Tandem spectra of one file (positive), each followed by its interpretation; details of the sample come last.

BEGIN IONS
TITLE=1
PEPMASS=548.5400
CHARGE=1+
283.2823 11
282.2792 9 C18H36NO+
266.2754 19
265.2719 100
264.2686 88 C18H34N+
253.2719 10
252.2686 8 C17H34N+
82.0653 8 C5H8N+
END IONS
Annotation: Lipid: Cer 18:1;O2/18:0 (C36H71NO3, [M+H-H2O]+). It comes off at 665 s.

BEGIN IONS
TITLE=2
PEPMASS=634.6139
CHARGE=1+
282.2780 11
265.2722 8
264.2687 100 C18H34N+
252.2689 15 C17H34N+
56.0501 5 C3H6N+
END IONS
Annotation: Cer 18:1;O2/23:1, C41H79NO3, [M+H]+; ceramide by its class-specific fragments. It comes off at 703 s.

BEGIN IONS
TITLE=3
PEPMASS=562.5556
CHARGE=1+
282.2790 7 C18H36NO+
278.2839 64 C19H36N+
264.2683 100 C18H34N+
153.0779 5
82.0654 11 C5H8N+
78.0112 5
69.0703 5 C5H9+
67.0548 6 C5H7+
END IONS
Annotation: Level 3: Cer 37:1;O2 | C37H73NO3 | [M+H-H2O]+. It comes off at 689 s.

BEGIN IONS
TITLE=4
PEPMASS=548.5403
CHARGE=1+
282.2797 12 C18H36NO+
265.2731 11
264.2686 100 C18H34N+
252.2685 8 C17H34N+
164.0087 10
120.9664 5
END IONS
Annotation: Level 3: Cer 18:1;O2/18:0 | C36H71NO3 | [M+H-H2O]+. It comes off at 705 s.

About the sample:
Sample origin: Mus musculus
Mass spectrometer: Q Exactive
Preparation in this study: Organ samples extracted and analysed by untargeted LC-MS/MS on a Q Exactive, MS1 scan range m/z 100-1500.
Sample: sex: female; material: brain
Data set: ABX 3D Mouse Plates 22-28
Keywords: 3DMouse
